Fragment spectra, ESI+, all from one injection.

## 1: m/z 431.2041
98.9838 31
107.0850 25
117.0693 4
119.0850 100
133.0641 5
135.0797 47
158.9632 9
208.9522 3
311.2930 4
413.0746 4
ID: Composition C24H31O7+; not identified further. (p = 0.98). RT = 7.8 min.
Fragment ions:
135.0797 C9H11O+
133.0641 C9H9O+
119.0850 C9H11+
117.0693 C9H9+
107.0850 C8H11+

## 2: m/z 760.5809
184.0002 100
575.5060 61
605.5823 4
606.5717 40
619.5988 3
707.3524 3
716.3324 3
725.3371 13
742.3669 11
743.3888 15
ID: Composition C42H83NO8P+; not identified further. Likely class: Glycerophospholipids. (p = 0.96). RT = 9.9 min.
Fragment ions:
184.0002 C3H7NO6P+

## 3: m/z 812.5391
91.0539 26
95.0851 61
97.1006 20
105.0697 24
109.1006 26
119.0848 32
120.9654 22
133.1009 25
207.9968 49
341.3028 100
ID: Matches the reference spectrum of PS 38:4: C44H78NO10P, ion [M+H]+. RT = 10.8 min.
Fragment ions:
341.3028 C21H41O3+
133.1009 C10H13+
119.0848 C9H11+
109.1006 C8H13+
105.0697 C8H9+
97.1006 C7H13+
95.0851 C7H11+
91.0539 C7H7+

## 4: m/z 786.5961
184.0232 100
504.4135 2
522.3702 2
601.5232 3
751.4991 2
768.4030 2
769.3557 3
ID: Composition C44H85NO8P+; not identified further. (p = 0.96). RT = 14.4 min.
Fragment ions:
184.0232 C7H6NO5+

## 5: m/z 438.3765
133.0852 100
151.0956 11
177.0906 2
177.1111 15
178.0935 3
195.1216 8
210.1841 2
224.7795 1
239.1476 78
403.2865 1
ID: Ion C23H52NO6+, likely [M+NH4]+ of C23H48O6; structure open. (p = 0.92). RT = 18.9 min.
Ranked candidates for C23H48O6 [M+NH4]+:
2-[2-[2-[2-(2-tridecoxyethoxy)ethoxy]ethoxy]ethoxy]ethanol, CCCCCCCCCCCCCOCCOCCOCCOCCOCCO, p=0.13
CCCCCCCCCCCC(C)OCCOCCOCCOCCOCCO (in silico), p=0.12
something else, p=0.75
Fragment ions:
239.1476 C10H23O6+ loss of C13H29N
195.1216 C8H19O5+
151.0956 C6H15O4+

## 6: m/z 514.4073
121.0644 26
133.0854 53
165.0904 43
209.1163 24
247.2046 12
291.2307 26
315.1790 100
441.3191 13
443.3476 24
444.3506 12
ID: Ion C29H56NO6+, likely [M+NH4]+ of C29H52O6; structure open. (p = 0.97). RT = 20.9 min.
Fragment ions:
441.3191 C25H45O6+ loss of C4H11N
315.1790 C16H27O6+ loss of C13H29N
247.2046 C17H27O+
209.1163 C12H17O3+
165.0904 C10H13O2+
121.0644 C8H9O+

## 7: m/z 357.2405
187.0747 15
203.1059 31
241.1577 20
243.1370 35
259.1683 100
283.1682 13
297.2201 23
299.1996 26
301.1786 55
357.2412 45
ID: Composition C23H33O3+; not identified further. (p = 0.99). RT = 22.6 min.
Fragment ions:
357.2412 precursor
301.1786 C19H25O3+ loss of C4H8
299.1996 C20H27O2+ loss of C3H6O
297.2201 C21H29O+ loss of C2H4O2
283.1682 C19H23O2+ loss of C4H10O
259.1683 C17H23O2+ loss of C6H10O
243.1370 C16H19O2+ loss of C7H14O
241.1577 C17H21O+ loss of C6H12O2
203.1059 C13H15O2+ loss of C10H18O
187.0747 C12H11O2+ loss of C11H22O

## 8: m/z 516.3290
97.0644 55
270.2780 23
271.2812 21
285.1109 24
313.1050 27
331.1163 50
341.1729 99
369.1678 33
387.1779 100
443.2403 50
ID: Composition C30H46NO6+; not identified further. (p = 0.92). RT = 23.3 min.
Fragment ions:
443.2403 C26H35O6+ loss of C4H11N
387.1779 C22H27O6+ loss of C8H19N
341.1729 C21H25O4+ loss of C9H21NO2
331.1163 C18H19O6+ loss of C12H27N
285.1109 C17H17O4+
270.2780 C17H36NO+
97.0644 C6H9O+

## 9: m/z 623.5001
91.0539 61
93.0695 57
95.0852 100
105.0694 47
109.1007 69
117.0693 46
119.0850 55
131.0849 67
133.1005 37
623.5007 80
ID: Ion C41H67O4+, likely [M+H-H2O]+ of C41H68O5; structure open. Likely class: Glycerolipids. (p = 0.96). RT = 24.0 min.
Fragment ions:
623.5007 precursor
133.1005 C10H13+
131.0849 C10H11+
119.0850 C9H11+
117.0693 C9H9+
109.1007 C8H13+
105.0694 C8H9+
95.0852 C7H11+
93.0695 C7H9+
91.0539 C7H7+

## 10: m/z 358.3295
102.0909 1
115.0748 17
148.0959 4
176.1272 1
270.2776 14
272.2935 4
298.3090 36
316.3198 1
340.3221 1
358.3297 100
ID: Composition C21H44NO3+; not identified further. (p = 0.98). RT = 24.0 min.
Fragment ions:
358.3297 precursor
298.3090 C19H40NO+ loss of C2H4O2
272.2935 C17H38NO+ loss of C4H6O2
270.2776 C17H36NO+ loss of C4H8O2
148.0959 C6H14NO3+
115.0748 C6H11O2+

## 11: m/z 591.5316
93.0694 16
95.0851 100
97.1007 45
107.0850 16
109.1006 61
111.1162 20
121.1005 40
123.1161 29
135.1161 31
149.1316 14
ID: Composition C38H71O4+; not identified further. (p = 1.00). RT = 27.2 min.
Fragment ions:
149.1316 C11H17+
135.1161 C10H15+
123.1161 C9H15+
121.1005 C9H13+
111.1162 C8H15+
109.1006 C8H13+
107.0850 C8H11+
97.1007 C7H13+
95.0851 C7H11+
93.0694 C7H9+

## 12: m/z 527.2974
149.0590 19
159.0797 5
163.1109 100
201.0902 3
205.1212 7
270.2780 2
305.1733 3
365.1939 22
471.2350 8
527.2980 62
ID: Best ion formula, uncertain: C31H43O7+. (p = 0.90). RT = 27.7 min.
Fragment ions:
527.2980 precursor
471.2350 C27H35O7+ loss of C4H8
365.1939 C20H29O6+ loss of C11H14O
205.1212 C13H17O2+
163.1109 C11H15O+
159.0797 C11H11O+
149.0590 C9H9O2+

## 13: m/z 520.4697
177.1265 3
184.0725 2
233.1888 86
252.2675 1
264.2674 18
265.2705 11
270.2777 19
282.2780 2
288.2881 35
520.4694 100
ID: Formula C33H61NO3 ([M+H]+), rings plus double bonds: 4. No structure assigned. RT = 32.2 min.
Fragment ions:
520.4694 precursor
288.2881 C17H38NO2+
270.2777 C17H36NO+
264.2674 C18H34N+
233.1888 C16H25O+

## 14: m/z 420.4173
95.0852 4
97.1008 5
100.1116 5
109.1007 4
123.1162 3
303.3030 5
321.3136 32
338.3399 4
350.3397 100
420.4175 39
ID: Ion C28H54NO+, likely [M+H]+ of C28H53NO; structure open. (p = 0.73). RT = 36.0 min.
Fragment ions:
420.4175 precursor
350.3397 C23H44NO+ loss of C5H10
338.3399 C22H44NO+ loss of C6H10
321.3136 C22H41O+ loss of C6H13N
303.3030 C22H39+ loss of C6H15NO
100.1116 C6H14N+
97.1008 C7H13+

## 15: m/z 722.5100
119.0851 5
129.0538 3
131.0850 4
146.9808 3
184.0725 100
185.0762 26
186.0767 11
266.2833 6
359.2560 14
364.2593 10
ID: Composition C41H73NO7P+; not identified further. (p = 0.99). RT = 38.7 min.
Fragment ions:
364.2593 C18H39NO4P+
359.2560 C23H35O3+
266.2833 C18H36N+
184.0725 C5H15NO4P+
119.0851 C9H11+

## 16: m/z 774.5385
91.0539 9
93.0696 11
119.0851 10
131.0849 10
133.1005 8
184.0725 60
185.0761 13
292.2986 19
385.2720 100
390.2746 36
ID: Composition C45H77NO7P+; not identified further. (p = 1.00). RT = 41.6 min.
Fragment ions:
390.2746 C20H41NO4P+
385.2720 C25H37O3+
292.2986 C20H38N+
184.0725 C5H15NO4P+
133.1005 C10H13+
131.0849 C10H11+
119.0851 C9H11+
93.0696 C7H9+
91.0539 C7H7+

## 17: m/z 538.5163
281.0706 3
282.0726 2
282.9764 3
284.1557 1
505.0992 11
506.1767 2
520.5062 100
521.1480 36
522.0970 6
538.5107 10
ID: Composition C34H68NO3+; not identified further. (p = 0.97). RT = 44.1 min.
Fragment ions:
538.5107 precursor
520.5062 C34H66NO2+ loss of H2O

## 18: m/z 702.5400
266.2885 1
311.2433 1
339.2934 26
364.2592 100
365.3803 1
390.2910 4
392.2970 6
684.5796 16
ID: Composition C39H77NO7P+; not identified further. (p = 0.99). RT = 50.9 min.
Fragment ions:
364.2592 C18H39NO4P+

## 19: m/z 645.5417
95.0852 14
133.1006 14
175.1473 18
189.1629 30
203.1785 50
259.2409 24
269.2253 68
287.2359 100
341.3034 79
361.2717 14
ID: Ion C41H73O5+, likely [M+H]+ of C41H72O5; structure open. (p = 1.00). RT = 54.1 min.
Fragment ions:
361.2717 C23H37O3+
341.3034 C21H41O3+
287.2359 C20H31O+
269.2253 C20H29+
259.2409 C19H31+
203.1785 C15H23+
189.1629 C14H21+
175.1473 C13H19+
133.1006 C10H13+
95.0852 C7H11+

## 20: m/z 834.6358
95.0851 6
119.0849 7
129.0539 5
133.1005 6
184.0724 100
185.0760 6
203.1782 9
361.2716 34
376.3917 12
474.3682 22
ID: Composition C49H89NO7P+; not identified further. (p = 0.93). RT = 56.6 min.
Fragment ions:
474.3682 C26H53NO4P+
376.3917 C26H50N+
361.2716 C23H37O3+
203.1782 C15H23+
184.0724 C5H15NO4P+
133.1005 C10H13+
129.0539 C6H9O3+
119.0849 C9H11+
95.0851 C7H11+

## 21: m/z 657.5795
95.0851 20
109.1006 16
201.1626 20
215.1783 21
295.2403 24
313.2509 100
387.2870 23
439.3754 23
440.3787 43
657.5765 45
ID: Composition C43H77O4+; not identified further. (p = 1.00). RT = 57.5 min.
Fragment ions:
657.5765 precursor
439.3754 C27H51O4+
387.2870 C25H39O3+
313.2509 C22H33O+
295.2403 C22H31+
215.1783 C16H23+
201.1626 C15H21+
109.1006 C8H13+
95.0851 C7H11+

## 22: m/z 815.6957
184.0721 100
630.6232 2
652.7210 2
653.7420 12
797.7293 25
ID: [M+H]+ of SM 42:1;O2, C47H95N2O6P (rule-based lipid annotation). RT = 58.9 min.
Fragment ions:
184.0721 C5H15NO4P+

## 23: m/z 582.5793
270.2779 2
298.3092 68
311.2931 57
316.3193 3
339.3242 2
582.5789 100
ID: Composition C37H76NO3+; not identified further. (p = 0.95). RT = 60.0 min.
Fragment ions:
582.5789 precursor
316.3193 C19H42NO2+
311.2931 C20H39O2+
298.3092 C19H40NO+

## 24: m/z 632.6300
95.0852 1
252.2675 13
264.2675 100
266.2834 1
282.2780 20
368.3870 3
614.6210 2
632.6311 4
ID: Composition C42H82NO2+; not identified further. Likely class: Sphingolipids. (p = 1.00). RT = 60.5 min.
Fragment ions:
632.6311 precursor
282.2780 C18H36NO+
264.2675 C18H34N+
252.2675 C17H34N+

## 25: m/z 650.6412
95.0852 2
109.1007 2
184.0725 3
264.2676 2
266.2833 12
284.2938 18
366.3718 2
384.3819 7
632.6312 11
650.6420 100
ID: Composition C42H84NO3+; not identified further. (p = 1.00). RT = 60.6 min.
Fragment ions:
650.6420 precursor
632.6312 C42H82NO2+ loss of H2O
384.3819 C24H50NO2+
366.3718 C24H48NO+
284.2938 C18H38NO+
266.2833 C18H36N+
264.2676 C18H34N+
109.1007 C8H13+
95.0852 C7H11+

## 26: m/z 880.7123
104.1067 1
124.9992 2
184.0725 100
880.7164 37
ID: Lipid PC O-44:4 (C52H98NO7P, [M+H]+); chains and positions are not fixed. (p = 0.91). RT = 61.0 min.
Fragment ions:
880.7164 precursor
184.0725 C5H15NO4P+

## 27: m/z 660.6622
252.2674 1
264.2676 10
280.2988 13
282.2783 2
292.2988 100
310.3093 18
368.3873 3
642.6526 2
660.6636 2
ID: Composition C44H86NO2+; not identified further. Likely class: Sphingolipids. (p = 1.00). RT = 63.1 min.
Fragment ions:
660.6636 precursor
310.3093 C20H40NO+
292.2988 C20H38N+
280.2988 C19H38N+
264.2676 C18H34N+

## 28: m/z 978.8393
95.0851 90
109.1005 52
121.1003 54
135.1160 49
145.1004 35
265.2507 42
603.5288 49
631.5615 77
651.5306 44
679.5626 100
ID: Lipid: TG 60:7 (C63H108O6, [M+NH4]+). RT = 68.5 min.
Fragment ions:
679.5626 C45H75O4+
651.5306 C43H71O4+
631.5615 C41H75O4+
265.2507 C18H33O+
145.1004 C11H13+
135.1160 C10H15+
121.1003 C9H13+
109.1005 C8H13+
95.0851 C7H11+

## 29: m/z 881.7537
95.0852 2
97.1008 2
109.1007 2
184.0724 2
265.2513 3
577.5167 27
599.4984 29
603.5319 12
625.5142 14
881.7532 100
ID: Ion C55H102NaO6+, likely [M+Na]+ of C55H102O6; structure open. Likely class: Glycerolipids. (p = 0.97). RT = 68.8 min.
Fragment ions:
881.7532 precursor
625.5142 C39H70NaO4+
577.5167 C37H69O4+
265.2513 C18H33O+
109.1007 C8H13+
97.1008 C7H13+
95.0852 C7H11+

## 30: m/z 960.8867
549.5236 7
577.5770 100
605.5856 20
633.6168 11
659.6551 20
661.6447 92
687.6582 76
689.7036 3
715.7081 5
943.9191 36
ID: Composition C61H118NO6+; not identified further. (p = 0.95). RT = 72.4 min.
Fragment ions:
661.6447 C44H85O3+
633.6168 C42H81O3+
605.5856 C40H77O3+
549.5236 C36H69O3+

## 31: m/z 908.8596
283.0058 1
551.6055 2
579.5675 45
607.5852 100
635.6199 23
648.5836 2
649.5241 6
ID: Composition C57H114NO6+; not identified further. Likely class: Glycerolipids. (p = 1.00). RT = 74.7 min.
Fragment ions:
579.5675 C38H75O3+

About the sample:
Organism or sample type: Homo sapiens
Mass spectrometer: LTQ Orbitrap Velos
Preparation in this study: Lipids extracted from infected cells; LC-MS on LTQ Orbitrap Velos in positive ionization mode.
Treatment: icSARS-CoV infection
Strain: 2B4
Dose: MOI 5
Method: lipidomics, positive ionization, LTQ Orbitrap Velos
Material: cells
Time: 12 h post-infection
Data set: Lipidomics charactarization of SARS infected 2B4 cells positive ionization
